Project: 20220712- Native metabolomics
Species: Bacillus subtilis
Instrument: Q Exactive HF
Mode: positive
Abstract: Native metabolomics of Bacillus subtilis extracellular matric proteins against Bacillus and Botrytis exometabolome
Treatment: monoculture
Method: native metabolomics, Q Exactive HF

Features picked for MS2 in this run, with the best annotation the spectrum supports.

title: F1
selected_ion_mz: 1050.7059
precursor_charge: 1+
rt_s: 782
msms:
  84.0449: 2029  # C4H6NO+
  86.0969: 9999  # C5H12N+
  102.0553: 1444  # C4H8NO2+
  185.1651: 693  # C10H21N2O+
  199.1805: 2199  # C11H23N2O+
  201.1234: 1631  # C9H17N2O3+
  227.1754: 2107  # C12H23N2O2+
  229.1184: 879  # C10H17N2O4+
  328.1862: 1020
  342.2024: 709  # C16H28N3O5+
  366.2636: 1626  # C21H36NO4+
  384.2742: 1492  # C21H38NO5+
  441.2701: 825
  497.3592: 857
C54H96N7O13+; most likely C54H95N7O13 as [M+H]+. No structure assigned.
Candidates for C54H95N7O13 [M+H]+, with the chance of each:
  Surfactin D, CC(C)CCCCCCCCCCC1CC(=O)NC(CCC(=O)O)C(=O)NC(CC(C)C)C(=O)NC(CC(C)C)C(=O)NC(C(C)C)C(=O)NC(CC(=O)O)C(=O)NC(CC(C)C)C(=O)NC(CC(C)C)C(=O)O1: 0.15
  CCCCCCCCCCCCCC1CC(=O)NC(CCC(=O)O)C(=O)NC(CC(C)C)C(=O)NC(CC(C)C)C(=O)NC(C(C)C)C(=O)NC(CC(=O)O)C(=O)NC(CC(C)C)C(=O)NC(CC(C)C)C(=O)O1 (in silico): 0.14
  CCC(C)C1NC(=O)C(CC(C)C)NC(=O)C(CC(=O)O)NC(=O)C(C(C)C)NC(=O)C(CC(C)C)NC(=O)C(CC(C)C)NC(=O)C(CCC(=O)O)NC(=O)CC(CCCCCCCCCCC(C)C)OC1=O (in silico): 0.04
  not listed: 0.67

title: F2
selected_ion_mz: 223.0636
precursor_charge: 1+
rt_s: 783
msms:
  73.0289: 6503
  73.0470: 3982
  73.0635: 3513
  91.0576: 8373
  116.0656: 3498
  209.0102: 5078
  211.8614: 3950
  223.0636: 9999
No annotation.

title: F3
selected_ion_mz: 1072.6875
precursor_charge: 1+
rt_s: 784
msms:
  303.3297: 482
  320.2299: 1715  # C13H30N5O4+
  365.2549: 732
  391.2670: 2517  # C16H35N6O5+
  463.2531: 948
  481.2622: 1902
  594.3475: 1399
  685.4864: 1097
  707.4316: 931
  756.5224: 1589
  828.5107: 1034
  846.5202: 1092
  959.6070: 1167
  1072.6871: 9999  # C54H95N7NaO13+ (precursor)
Surfactin D, CC(C)CCCCCCCCCCC1CC(=O)NC(CCC(=O)O)C(=O)NC(CC(C)C)C(=O)NC(CC(C)C)C(=O)NC(C(C)C)C(=O)NC(CC(=O)O)C(=O)NC(CC(C)C)C(=O)NC(CC(C)C)C(=O)O1 or a close isomer (C54H95N7O13, [M+Na]+).
Candidates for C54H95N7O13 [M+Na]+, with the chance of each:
  Surfactin D, CC(C)CCCCCCCCCCC1CC(=O)NC(CCC(=O)O)C(=O)NC(CC(C)C)C(=O)NC(CC(C)C)C(=O)NC(C(C)C)C(=O)NC(CC(=O)O)C(=O)NC(CC(C)C)C(=O)NC(CC(C)C)C(=O)O1: 0.35
  CCC(C)CCCCCCCCC1CC(=O)NC(CCC(=O)OC)C(=O)NC(CC(C)C)C(=O)NC(CC(C)C)C(=O)NC(C(C)C)C(=O)NC(CC(=O)O)C(=O)NC(CC(C)C)C(=O)NC(CC(C)C)C(=O)O1: 0.09
  CCCC1NC(=O)C(CCC(=O)O)NC(=O)CC(CCCCCCCCCCCC(C)C)OC(=O)C(C(C)C)NC(=O)C(CC(C)C)NC(=O)C(CC(=O)O)NC(=O)C(CC(C)C)NC(=O)C(CC(C)C)NC1=O: 0.07
  CCC(C)C1NC(=O)C(CC(C)C)NC(=O)C(CC(=O)O)NC(=O)C(C(C)C)NC(=O)C(CC(C)C)NC(=O)C(CC(C)C)NC(=O)C(CCC(=O)O)NC(=O)CC(CCCCCCCCCCC(C)C)OC1=O (in silico): 0.04
  CCC(C)CCCCCCCCC1CC(=O)NC(CCC(=O)OC)C(=O)NC(CC(C)C)C(=O)NC(CC(C)C)C(=O)NC(C(C)C)C(=O)NC(CC(=O)O)C(=O)NC(CC(C)C)C(=O)NC(C(C)CC)C(=O)O1: 0.04
  not listed: 0.41

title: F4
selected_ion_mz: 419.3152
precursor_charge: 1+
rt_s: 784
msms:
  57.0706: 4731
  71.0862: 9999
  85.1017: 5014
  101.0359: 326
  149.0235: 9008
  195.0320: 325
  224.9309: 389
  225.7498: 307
Unassigned.

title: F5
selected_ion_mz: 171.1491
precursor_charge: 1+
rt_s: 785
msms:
  55.0550: 1172  # C4H7+ loss of C5H12N2O
  72.0450: 9076  # C3H6NO+ loss of C6H13N
  83.0861: 2783  # C6H11+ loss of C3H8N2O
  89.0714: 9999  # C3H9N2O+ loss of C6H10
  171.1491: 7704  # C9H19N2O+ (precursor)
C9H19N2O+; most likely C9H18N2O as [M+H]+. No structure assigned.
Candidates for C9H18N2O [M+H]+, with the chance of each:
  3-Cyclohexyl-1,1-dimethylurea, CN(C)C(=O)NC1CCCCC1: 0.28
  not listed: 0.72

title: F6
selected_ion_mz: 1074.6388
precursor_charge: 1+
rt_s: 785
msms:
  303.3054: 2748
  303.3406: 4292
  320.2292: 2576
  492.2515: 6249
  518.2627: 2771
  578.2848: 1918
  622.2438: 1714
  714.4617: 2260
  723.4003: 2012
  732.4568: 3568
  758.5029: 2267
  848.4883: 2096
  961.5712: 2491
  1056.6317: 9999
Unassigned.

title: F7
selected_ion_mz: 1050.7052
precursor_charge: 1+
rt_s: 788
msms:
  84.0449: 1976  # C4H6NO+
  86.0969: 9999  # C5H12N+
  102.0552: 1716  # C4H8NO2+
  185.1644: 724  # C10H21N2O+
  199.1803: 2436  # C11H23N2O+
  201.1231: 1864  # C9H17N2O3+
  227.1753: 2158  # C12H23N2O2+
  229.1183: 1183  # C10H17N2O4+
  328.1867: 1058  # C15H26N3O5+
  342.2022: 889  # C16H28N3O5+
  366.2638: 1712  # C21H36NO4+
  384.2745: 1628  # C21H38NO5+
  441.2692: 1045  # C20H41O10+
  497.3588: 1050  # C27H49N2O6+
C54H96N7O13+; most likely C54H95N7O13 as [M+H]+. No structure assigned.
Candidates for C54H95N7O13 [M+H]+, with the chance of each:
  Surfactin D, CC(C)CCCCCCCCCCC1CC(=O)NC(CCC(=O)O)C(=O)NC(CC(C)C)C(=O)NC(CC(C)C)C(=O)NC(C(C)C)C(=O)NC(CC(=O)O)C(=O)NC(CC(C)C)C(=O)NC(CC(C)C)C(=O)O1: 0.15
  CCCCCCCCCCCCCC1CC(=O)NC(CCC(=O)O)C(=O)NC(CC(C)C)C(=O)NC(CC(C)C)C(=O)NC(C(C)C)C(=O)NC(CC(=O)O)C(=O)NC(CC(C)C)C(=O)NC(CC(C)C)C(=O)O1 (in silico): 0.14
  CCC(C)C1NC(=O)C(CC(C)C)NC(=O)C(CC(=O)O)NC(=O)C(C(C)C)NC(=O)C(CC(C)C)NC(=O)C(CC(C)C)NC(=O)C(CCC(=O)O)NC(=O)CC(CCCCCCCCCCC(C)C)OC1=O (in silico): 0.04
  not listed: 0.67

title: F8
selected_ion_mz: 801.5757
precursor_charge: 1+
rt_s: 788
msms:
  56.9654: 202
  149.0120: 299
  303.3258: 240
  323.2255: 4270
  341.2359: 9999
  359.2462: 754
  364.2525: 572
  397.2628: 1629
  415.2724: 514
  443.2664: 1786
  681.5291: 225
Not annotated.
